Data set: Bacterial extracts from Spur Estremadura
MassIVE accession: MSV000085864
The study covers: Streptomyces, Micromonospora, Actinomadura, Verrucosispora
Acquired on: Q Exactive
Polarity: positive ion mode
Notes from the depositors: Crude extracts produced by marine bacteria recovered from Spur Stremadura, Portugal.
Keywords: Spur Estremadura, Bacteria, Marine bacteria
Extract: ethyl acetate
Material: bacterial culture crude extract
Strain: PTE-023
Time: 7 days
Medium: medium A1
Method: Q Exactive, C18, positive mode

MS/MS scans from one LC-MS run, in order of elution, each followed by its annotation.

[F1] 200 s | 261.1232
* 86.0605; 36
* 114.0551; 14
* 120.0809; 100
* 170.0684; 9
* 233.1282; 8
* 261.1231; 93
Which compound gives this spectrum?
Ion formula C14H17N2O3+; adduct and structure open.
Fragment ions: m/z 86.0605 C4H8NO+ loss of C10H9NO2; m/z 114.0551 C5H8NO2+ loss of C9H9NO; m/z 120.0809 C8H10N+ loss of C6H7NO3; m/z 233.1282 C13H17N2O2+ loss of CO; m/z 261.1231 precursor

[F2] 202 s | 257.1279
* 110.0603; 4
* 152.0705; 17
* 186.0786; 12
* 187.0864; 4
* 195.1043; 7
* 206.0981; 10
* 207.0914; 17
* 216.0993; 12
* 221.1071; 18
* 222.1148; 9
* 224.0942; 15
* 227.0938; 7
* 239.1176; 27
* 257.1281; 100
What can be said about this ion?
Ion formula C15H17N2O2+; adduct and structure open.
Fragment ions: m/z 110.0603 C6H8NO+ loss of C9H9NO; m/z 152.0705 C8H10NO2+ loss of C7H7N; m/z 186.0786 C11H10N2O+•; m/z 187.0864 C11H11N2O+ loss of C4H6O; m/z 195.1043 C14H13N+•; m/z 207.0914 C14H11N2+ loss of CH6O2; m/z 221.1071 C15H13N2+ loss of 2 H2O; m/z 222.1148 C15H14N2+•; m/z 224.0942 C14H12N2O+•; m/z 227.0938 C14H13NO2+•; m/z 239.1176 C15H15N2O+ loss of H2O; m/z 257.1281 precursor

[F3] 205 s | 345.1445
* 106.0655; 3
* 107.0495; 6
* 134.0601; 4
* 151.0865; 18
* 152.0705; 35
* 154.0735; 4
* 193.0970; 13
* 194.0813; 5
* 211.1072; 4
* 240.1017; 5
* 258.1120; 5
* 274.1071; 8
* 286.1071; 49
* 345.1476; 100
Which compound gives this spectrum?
No confident match or formula.

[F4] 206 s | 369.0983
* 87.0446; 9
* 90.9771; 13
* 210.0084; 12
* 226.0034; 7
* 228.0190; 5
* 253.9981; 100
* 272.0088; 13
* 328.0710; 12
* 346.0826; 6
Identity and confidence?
Not annotated.

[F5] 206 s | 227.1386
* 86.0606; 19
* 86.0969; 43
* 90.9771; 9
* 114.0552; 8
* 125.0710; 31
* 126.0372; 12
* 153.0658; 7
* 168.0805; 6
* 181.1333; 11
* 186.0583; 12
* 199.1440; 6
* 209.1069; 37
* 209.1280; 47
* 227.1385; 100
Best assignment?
C11H19N2O3+; most likely C11H18N2O3 as [M+H]+. No structure assigned. Likely class: Carboxylic acids and derivatives.
Fragment ions: m/z 86.0606 C4H8NO+ loss of C7H11NO2; m/z 86.0969 C5H12N+ loss of C6H7NO3; m/z 114.0552 C5H8NO2+ loss of C6H11NO; m/z 125.0710 C6H9N2O+ loss of C5H10O2; m/z 153.0658 C7H9N2O2+ loss of C4H10O; m/z 181.1333 C10H17N2O+ loss of CH2O2; m/z 199.1440 C10H19N2O2+ loss of CO; m/z 209.1280 C11H17N2O2+ loss of H2O; m/z 227.1385 precursor
Ranked candidates for C11H18N2O3 [M+H]+: CC(C)CC1NC(=O)C2C(O)CCN2C1=O: 0.16; cyclo(2-Hydroxy-Pro-Leu), CC(C)CC1NC(=O)C2(O)CCCN2C1=O: 0.08; CC(C)CC1N=C(O)C2CCC(O)N2C1=O: 0.04; something else: 0.72

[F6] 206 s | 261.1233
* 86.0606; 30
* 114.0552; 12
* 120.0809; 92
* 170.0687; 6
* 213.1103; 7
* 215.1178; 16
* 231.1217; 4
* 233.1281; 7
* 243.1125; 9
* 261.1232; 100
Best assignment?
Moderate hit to cyclo(-L-Phe-D-6-Hyp), O=C1C(Cc2ccccc2)NC(=O)C2(O)CCCN12; C14H16N2O3 as [M+H]+. The formula is firmer than the structure. Could also be cyclo(Phe-4-Hyp) (O=C1NC(Cc2ccccc2)C(=O)N2CC(O)CC12).
Fragment ions: m/z 86.0606 C4H8NO+ loss of C10H9NO2; m/z 114.0552 C5H8NO2+ loss of C9H9NO; m/z 120.0809 C8H10N+ loss of C6H7NO3; m/z 215.1178 C13H15N2O+ loss of CH2O2; m/z 261.1232 precursor

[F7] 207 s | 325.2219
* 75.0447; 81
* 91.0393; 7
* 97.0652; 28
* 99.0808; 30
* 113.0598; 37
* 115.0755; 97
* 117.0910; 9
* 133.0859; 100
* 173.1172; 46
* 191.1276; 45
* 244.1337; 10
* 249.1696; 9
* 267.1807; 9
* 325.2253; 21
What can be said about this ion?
C15H33O7+; most likely C15H32O7 as [M+H]+. No structure assigned.
Fragment ions: m/z 75.0447 C3H7O2+; m/z 91.0393 C3H7O3+; m/z 97.0652 C6H9O+; m/z 99.0808 C6H11O+; m/z 113.0598 C6H9O2+; m/z 115.0755 C6H11O2+; m/z 117.0910 C6H13O2+; m/z 133.0859 C6H13O3+ loss of C9H20O4; m/z 173.1172 C9H17O3+ loss of C6H16O4; m/z 191.1276 C9H19O4+ loss of C6H14O3; m/z 249.1696 C12H25O5+ loss of C3H8O2; m/z 267.1807 C12H27O6+ loss of C3H6O; m/z 325.2253 precursor
Ranked candidates for C15H32O7 [M+H]+: CC(O)COCC(COCC(C)OCC(C)O)OCC(C)O: 0.12; CC(O)COC(C)COCC(O)COC(C)COC(C)CO: 0.05; something else: 0.83

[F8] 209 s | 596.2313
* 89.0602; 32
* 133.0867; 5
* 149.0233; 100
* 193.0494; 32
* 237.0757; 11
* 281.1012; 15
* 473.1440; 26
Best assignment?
C28H38NO13+; most likely C28H34O13 as [M+NH4]+. No structure assigned.
Fragment ions: m/z 89.0602 C4H9O2+; m/z 133.0867 C6H13O3+; m/z 149.0233 C8H5O3+; m/z 193.0494 C10H9O4+; m/z 237.0757 C12H13O5+; m/z 281.1012 C14H17O6+
Ranked candidates for C28H34O13 [M+NH4]+: O=C(OCCOCCO)c1ccccc1C(=O)OCCOCCOC(=O)c1ccccc1C(=O)OCCOCCO: 0.16; something else: 0.84

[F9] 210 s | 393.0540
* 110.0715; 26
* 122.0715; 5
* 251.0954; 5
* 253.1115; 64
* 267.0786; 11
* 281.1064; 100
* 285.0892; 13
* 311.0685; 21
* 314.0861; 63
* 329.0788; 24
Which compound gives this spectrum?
Unassigned.

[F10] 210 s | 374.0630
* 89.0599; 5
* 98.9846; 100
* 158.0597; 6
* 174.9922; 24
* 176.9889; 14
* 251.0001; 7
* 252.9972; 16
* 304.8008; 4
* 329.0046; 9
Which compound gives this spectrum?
Unassigned.

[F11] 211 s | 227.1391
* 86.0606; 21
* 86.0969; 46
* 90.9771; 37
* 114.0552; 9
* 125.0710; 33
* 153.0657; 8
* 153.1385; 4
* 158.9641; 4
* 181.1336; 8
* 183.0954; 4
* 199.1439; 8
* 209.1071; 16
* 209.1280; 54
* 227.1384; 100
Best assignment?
C11H19N2O3+; most likely C11H18N2O3 as [M+H]+. No structure assigned.
Fragment ions: m/z 86.0606 C4H8NO+ loss of C7H11NO2; m/z 86.0969 C5H12N+ loss of C6H7NO3; m/z 114.0552 C5H8NO2+ loss of C6H11NO; m/z 125.0710 C6H9N2O+ loss of C5H10O2; m/z 153.0657 C7H9N2O2+ loss of C4H10O; m/z 153.1385 C9H17N2+ loss of C2H2O3; m/z 181.1336 C10H17N2O+ loss of CH2O2; m/z 199.1439 C10H19N2O2+ loss of CO; m/z 209.1280 C11H17N2O2+ loss of H2O; m/z 227.1384 precursor
Ranked candidates for C11H18N2O3 [M+H]+: CC(C)CC1NC(=O)C2C(O)CCN2C1=O: 0.16; cyclo(2-Hydroxy-Pro-Leu), CC(C)CC1NC(=O)C2(O)CCCN2C1=O: 0.08; CC(C)CC1N=C(O)C2CCC(O)N2C1=O: 0.04; something else: 0.72

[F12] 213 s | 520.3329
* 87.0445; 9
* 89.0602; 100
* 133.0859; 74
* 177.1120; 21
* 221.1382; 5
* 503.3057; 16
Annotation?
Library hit: undecaethylene glycol; C22H46O12; [M+NH4]+; OCCOCCOCCOCCOCCOCCOCCOCCOCCOCCOCCO.
Fragment ions: m/z 87.0445 C4H7O2+; m/z 89.0602 C4H9O2+ (piece *CCOCCO); m/z 133.0859 C6H13O3+ (piece *CCOCCOCCO); m/z 177.1120 C8H17O4+ (piece *CCOCCOCCOCCO); m/z 221.1382 C10H21O5+ (piece *CCOCCOCCOCCOCCO); m/z 503.3057 C22H47O12+ loss of NH3

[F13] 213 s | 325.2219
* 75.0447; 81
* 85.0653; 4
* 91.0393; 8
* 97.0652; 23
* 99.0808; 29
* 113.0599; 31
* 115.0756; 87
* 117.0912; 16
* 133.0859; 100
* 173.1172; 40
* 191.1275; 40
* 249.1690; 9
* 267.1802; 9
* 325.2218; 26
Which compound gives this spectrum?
C15H33O7+; most likely C15H32O7 as [M+H]+. No structure assigned.
Fragment ions: m/z 75.0447 C3H7O2+; m/z 85.0653 C5H9O+; m/z 91.0393 C3H7O3+; m/z 97.0652 C6H9O+; m/z 99.0808 C6H11O+; m/z 113.0599 C6H9O2+; m/z 115.0756 C6H11O2+; m/z 117.0912 C6H13O2+; m/z 133.0859 C6H13O3+ loss of C9H20O4; m/z 173.1172 C9H17O3+ loss of C6H16O4; m/z 191.1275 C9H19O4+ loss of C6H14O3; m/z 249.1690 C12H25O5+ loss of C3H8O2; m/z 267.1802 C12H27O6+ loss of C3H6O; m/z 325.2218 precursor
Ranked candidates for C15H32O7 [M+H]+: CC(O)COCC(COCC(C)OCC(C)O)OCC(C)O: 0.12; CC(O)COC(C)COCC(O)COC(C)COC(C)CO: 0.05; something else: 0.83

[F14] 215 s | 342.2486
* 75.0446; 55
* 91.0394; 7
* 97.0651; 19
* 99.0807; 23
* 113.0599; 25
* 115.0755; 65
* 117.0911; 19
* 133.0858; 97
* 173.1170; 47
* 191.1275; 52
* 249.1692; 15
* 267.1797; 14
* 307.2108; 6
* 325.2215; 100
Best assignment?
C15H36NO7+; most likely C15H32O7 as [M+NH4]+. No structure assigned.
Fragment ions: m/z 75.0446 C3H7O2+; m/z 91.0394 C3H7O3+; m/z 97.0651 C6H9O+; m/z 99.0807 C6H11O+; m/z 113.0599 C6H9O2+; m/z 115.0755 C6H11O2+; m/z 117.0911 C6H13O2+; m/z 133.0858 C6H13O3+; m/z 173.1170 C9H17O3+ loss of C6H19NO4; m/z 249.1692 C12H25O5+ loss of C3H11NO2; m/z 267.1797 C12H27O6+ loss of C3H9NO; m/z 307.2108 C15H31O6+ loss of H2O + NH3; m/z 325.2215 C15H33O7+ loss of NH3
Ranked candidates for C15H32O7 [M+NH4]+: CC(O)COCC(COCC(C)OCC(C)O)OCC(C)O: 0.12; something else: 0.88

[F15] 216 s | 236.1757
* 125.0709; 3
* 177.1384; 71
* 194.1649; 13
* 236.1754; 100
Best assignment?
Ion formula C13H22N3O+; adduct and structure open.
Fragment ions: m/z 125.0709 C6H9N2O+ loss of C7H13N; m/z 177.1384 C11H17N2+ loss of C2H5NO; m/z 194.1649 C11H20N3+ loss of C2H2O; m/z 236.1754 precursor

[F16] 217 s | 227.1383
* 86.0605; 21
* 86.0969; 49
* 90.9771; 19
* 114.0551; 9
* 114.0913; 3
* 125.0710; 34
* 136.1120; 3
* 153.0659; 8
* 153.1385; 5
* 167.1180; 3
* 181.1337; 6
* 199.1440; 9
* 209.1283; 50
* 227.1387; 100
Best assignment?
C11H19N2O3+; most likely C11H18N2O3 as [M+H]+. No structure assigned. Likely class: Carboxylic acids and derivatives.
Fragment ions: m/z 86.0605 C4H8NO+ loss of C7H11NO2; m/z 86.0969 C5H12N+ loss of C6H7NO3; m/z 114.0551 C5H8NO2+ loss of C6H11NO; m/z 114.0913 C6H12NO+ loss of C5H7NO2; m/z 125.0710 C6H9N2O+ loss of C5H10O2; m/z 136.1120 C9H14N+ loss of C2H5NO3; m/z 153.0659 C7H9N2O2+ loss of C4H10O; m/z 153.1385 C9H17N2+ loss of C2H2O3; m/z 167.1180 C9H15N2O+ loss of C2H4O2; m/z 181.1337 C10H17N2O+ loss of CH2O2; m/z 199.1440 C10H19N2O2+ loss of CO; m/z 209.1283 C11H17N2O2+ loss of H2O; m/z 227.1387 precursor
Ranked candidates for C11H18N2O3 [M+H]+: CC(C)CC1NC(=O)C2C(O)CCN2C1=O: 0.16; cyclo(2-Hydroxy-Pro-Leu), CC(C)CC1NC(=O)C2(O)CCCN2C1=O: 0.08; CC(C)CC1N=C(O)C2CCC(O)N2C1=O: 0.04; something else: 0.72

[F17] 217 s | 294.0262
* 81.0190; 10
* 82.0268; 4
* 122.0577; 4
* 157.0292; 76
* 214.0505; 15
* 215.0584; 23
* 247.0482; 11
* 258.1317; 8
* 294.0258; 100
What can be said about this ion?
Unknown.

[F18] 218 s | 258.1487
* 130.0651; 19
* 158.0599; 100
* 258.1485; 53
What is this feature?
C16H20NO2+; most likely C16H19NO2 as [M+H]+. No structure assigned.
Fragment ions: m/z 130.0651 C9H8N+ loss of C7H12O2; m/z 158.0599 C10H8NO+ loss of C6H12O; m/z 258.1485 precursor

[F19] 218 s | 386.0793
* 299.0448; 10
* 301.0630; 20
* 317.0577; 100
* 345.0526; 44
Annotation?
No confident match or formula.

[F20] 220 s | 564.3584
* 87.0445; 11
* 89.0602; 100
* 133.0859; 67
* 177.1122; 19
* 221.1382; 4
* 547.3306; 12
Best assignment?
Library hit: dodecaethylene glycol; C24H50O13; [M+NH4]+; OCCOCCOCCOCCOCCOCCOCCOCCOCCOCCOCCOCCO.
Fragment ions: m/z 87.0445 C4H7O2+; m/z 89.0602 C4H9O2+ (piece *CCOCCO); m/z 133.0859 C6H13O3+ (piece *CCOCCOCCO); m/z 177.1122 C8H17O4+ (piece *CCOCCOCCOCCO); m/z 221.1382 C10H21O5+ (piece *CCOCCOCCOCCOCCO); m/z 547.3306 C24H51O13+ loss of NH3

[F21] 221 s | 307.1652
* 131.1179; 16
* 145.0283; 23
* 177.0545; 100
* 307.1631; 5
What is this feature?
Putatively N-(4-acetamidobutyl)-3-(4-hydroxy-3-methoxyphenyl)prop-2-enamide (C16H22N2O4, [M+H]+): N(CCCCNC(C)=O)C(=O)C=Cc1ccc(O)c(OC)c1.
Fragment ions: m/z 131.1179 C6H15N2O+ (piece *NCCCCNC(C)=O); m/z 145.0283 C9H5O2+ loss of C7H18N2O2; m/z 177.0545 C10H9O3+ feruloyl acylium; m/z 307.1631 precursor

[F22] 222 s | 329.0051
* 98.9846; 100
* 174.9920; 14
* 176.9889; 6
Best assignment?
C10H14KN2O4S2+; most likely C10H14N2O4S2 as [M+K]+. No structure assigned. Likely class: Benzene and substituted derivatives.
Fragment ions: m/z 98.9846 C2H4KO2+; m/z 176.9889 C6H6KN2S+ loss of C4H8O4S

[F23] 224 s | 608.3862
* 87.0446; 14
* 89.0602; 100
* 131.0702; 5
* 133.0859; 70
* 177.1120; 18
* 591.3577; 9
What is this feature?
Formula C26H54O14, ion [M+NH4]+. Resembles HO-PEG13-OH (OCCOCCOCCOCCOCCOCCOCCOCCOCCOCCOCCOCCOCCO) but not peak for peak; possibly an isomer.
Fragment ions: m/z 87.0446 C4H7O2+; m/z 89.0602 C4H9O2+; m/z 133.0859 C6H13O3+; m/z 177.1120 C8H17O4+

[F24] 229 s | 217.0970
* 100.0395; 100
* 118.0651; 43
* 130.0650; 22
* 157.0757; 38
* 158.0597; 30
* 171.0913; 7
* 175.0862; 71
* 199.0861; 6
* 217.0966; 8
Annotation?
Ion formula C12H13N2O2+; adduct and structure open.
Fragment ions: m/z 100.0395 C4H6NO2+ loss of C8H7N; m/z 118.0651 C8H8N+ loss of C4H5NO2; m/z 130.0650 C9H8N+ loss of C3H5NO2; m/z 157.0757 C10H9N2+ loss of C2H4O2; m/z 158.0597 C10H8NO+ loss of C2H5NO; m/z 171.0913 C11H11N2+ loss of CH2O2; m/z 175.0862 C10H11N2O+ loss of C2H2O; m/z 199.0861 C12H11N2O+ loss of H2O; m/z 217.0966 precursor

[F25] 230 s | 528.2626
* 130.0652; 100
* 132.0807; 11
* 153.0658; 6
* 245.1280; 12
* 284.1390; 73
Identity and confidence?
Ion formula C30H34N5O4+; adduct and structure open.
Fragment ions: m/z 130.0652 C9H8N+; m/z 132.0807 C9H10N+; m/z 153.0658 C7H9N2O2+; m/z 245.1280 C14H17N2O2+; m/z 284.1390 C16H18N3O2+

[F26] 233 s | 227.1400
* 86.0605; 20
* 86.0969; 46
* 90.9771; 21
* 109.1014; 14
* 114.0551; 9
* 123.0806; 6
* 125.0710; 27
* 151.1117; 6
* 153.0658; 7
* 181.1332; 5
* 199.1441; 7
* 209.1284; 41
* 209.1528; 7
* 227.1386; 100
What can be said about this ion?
C11H19N2O3+; most likely C11H18N2O3 as [M+H]+. No structure assigned.
Fragment ions: m/z 86.0605 C4H8NO+ loss of C7H11NO2; m/z 86.0969 C5H12N+ loss of C6H7NO3; m/z 109.1014 C8H13+ loss of C3H6N2O3; m/z 114.0551 C5H8NO2+ loss of C6H11NO; m/z 123.0806 C8H11O+ loss of C3H8N2O2; m/z 125.0710 C6H9N2O+ loss of C5H10O2; m/z 151.1117 C10H15O+ loss of CH4N2O2; m/z 153.0658 C7H9N2O2+ loss of C4H10O; m/z 181.1332 C10H17N2O+ loss of CH2O2; m/z 199.1441 C10H19N2O2+ loss of CO; m/z 209.1284 C11H17N2O2+ loss of H2O; m/z 227.1386 precursor
Ranked candidates for C11H18N2O3 [M+H]+: CC(C)CC1NC(=O)C2C(O)CCN2C1=O: 0.16; cyclo(2-Hydroxy-Pro-Leu), CC(C)CC1NC(=O)C2(O)CCCN2C1=O: 0.08; CC(C)CC1N=C(O)C2CCC(O)N2C1=O: 0.04; something else: 0.72

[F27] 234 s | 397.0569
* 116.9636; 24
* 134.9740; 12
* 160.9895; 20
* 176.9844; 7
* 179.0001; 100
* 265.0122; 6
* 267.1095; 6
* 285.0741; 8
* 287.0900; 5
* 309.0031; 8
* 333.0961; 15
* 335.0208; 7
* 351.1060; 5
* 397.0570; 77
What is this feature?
Unknown.

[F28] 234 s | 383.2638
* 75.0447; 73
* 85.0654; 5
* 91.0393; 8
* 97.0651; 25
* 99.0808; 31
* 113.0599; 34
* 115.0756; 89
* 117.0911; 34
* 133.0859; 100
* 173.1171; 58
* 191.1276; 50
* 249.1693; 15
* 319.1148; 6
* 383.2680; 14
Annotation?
C18H39O8+; most likely C18H38O8 as [M+H]+. No structure assigned.
Fragment ions: m/z 75.0447 C3H7O2+; m/z 85.0654 C5H9O+; m/z 91.0393 C3H7O3+; m/z 97.0651 C6H9O+; m/z 99.0808 C6H11O+; m/z 113.0599 C6H9O2+; m/z 115.0756 C6H11O2+; m/z 117.0911 C6H13O2+; m/z 133.0859 C6H13O3+; m/z 173.1171 C9H17O3+; m/z 191.1276 C9H19O4+ loss of C9H20O4; m/z 249.1693 C12H25O5+ loss of C6H14O3; m/z 383.2680 precursor

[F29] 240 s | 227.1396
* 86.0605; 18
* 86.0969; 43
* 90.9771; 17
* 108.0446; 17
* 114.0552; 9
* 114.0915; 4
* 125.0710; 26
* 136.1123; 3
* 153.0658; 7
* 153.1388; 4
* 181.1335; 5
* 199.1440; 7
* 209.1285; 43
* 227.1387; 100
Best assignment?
C11H19N2O3+; most likely C11H18N2O3 as [M+H]+. No structure assigned.
Fragment ions: m/z 86.0605 C4H8NO+ loss of C7H11NO2; m/z 86.0969 C5H12N+ loss of C6H7NO3; m/z 108.0446 C6H6NO+ loss of C5H13NO2; m/z 114.0552 C5H8NO2+ loss of C6H11NO; m/z 114.0915 C6H12NO+ loss of C5H7NO2; m/z 125.0710 C6H9N2O+ loss of C5H10O2; m/z 136.1123 C9H14N+ loss of C2H5NO3; m/z 153.0658 C7H9N2O2+ loss of C4H10O; m/z 153.1388 C9H17N2+ loss of C2H2O3; m/z 181.1335 C10H17N2O+ loss of CH2O2; m/z 199.1440 C10H19N2O2+ loss of CO; m/z 209.1285 C11H17N2O2+ loss of H2O; m/z 227.1387 precursor
Ranked candidates for C11H18N2O3 [M+H]+: CC(C)CC1NC(=O)C2C(O)CCN2C1=O: 0.16; cyclo(2-Hydroxy-Pro-Leu), CC(C)CC1NC(=O)C2(O)CCCN2C1=O: 0.08; CC(C)CC1N=C(O)C2CCC(O)N2C1=O: 0.04; something else: 0.72

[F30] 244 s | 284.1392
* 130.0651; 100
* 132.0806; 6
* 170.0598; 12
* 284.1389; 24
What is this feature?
Putatively cyclo(L-Trp-L-Pro) (C16H17N3O2, [M+H]+): O=C1NC(Cc2c[nH]c3ccccc23)C(=O)N2CCCC12.
Fragment ions: m/z 130.0651 C9H8N+ indolylmethyl (quinolinium); m/z 132.0806 C9H10N+ (piece *Cc1c[nH]c2ccccc12); m/z 170.0598 C11H8NO+ loss of C5H10N2O; m/z 284.1389 precursor

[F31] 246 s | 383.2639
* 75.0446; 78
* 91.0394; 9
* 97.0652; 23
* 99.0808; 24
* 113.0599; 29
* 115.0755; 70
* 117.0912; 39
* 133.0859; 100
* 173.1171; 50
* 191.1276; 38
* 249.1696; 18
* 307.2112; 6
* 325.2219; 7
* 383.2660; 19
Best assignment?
C18H39O8+; most likely C18H38O8 as [M+H]+. No structure assigned.
Fragment ions: m/z 75.0446 C3H7O2+; m/z 91.0394 C3H7O3+; m/z 97.0652 C6H9O+; m/z 99.0808 C6H11O+; m/z 113.0599 C6H9O2+; m/z 115.0755 C6H11O2+; m/z 117.0912 C6H13O2+; m/z 133.0859 C6H13O3+; m/z 173.1171 C9H17O3+; m/z 191.1276 C9H19O4+ loss of C9H20O4; m/z 249.1696 C12H25O5+ loss of C6H14O3; m/z 307.2112 C15H31O6+ loss of C3H8O2; m/z 325.2219 C15H33O7+ loss of C3H6O; m/z 383.2660 precursor

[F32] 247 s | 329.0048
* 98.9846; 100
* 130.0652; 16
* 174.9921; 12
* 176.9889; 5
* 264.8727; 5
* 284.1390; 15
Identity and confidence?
No annotation.

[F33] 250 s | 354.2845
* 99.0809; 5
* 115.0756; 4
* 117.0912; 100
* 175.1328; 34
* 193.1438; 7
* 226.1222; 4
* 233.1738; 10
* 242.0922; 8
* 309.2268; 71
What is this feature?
C17H40NO6+; most likely C17H36O6 as [M+NH4]+. No structure assigned.
Fragment ions: m/z 99.0809 C6H11O+; m/z 115.0756 C6H11O2+; m/z 117.0912 C6H13O2+; m/z 175.1328 C9H19O3+ loss of C8H21NO3; m/z 193.1438 C9H21O4+ loss of C8H19NO2; m/z 309.2268 C15H33O6+ loss of C2H7N
Ranked candidates for C17H36O6 [M+NH4]+: CCOCC(C)OCC(C)OCC(C)OCC(C)OCC(C)O: 0.43; CCOC(C)COC(C)COC(C)COC(C)COC(C)CO: 0.11; CCOCCCOCCCOCCCOCCCOCCCO (in silico): 0.03; something else: 0.43
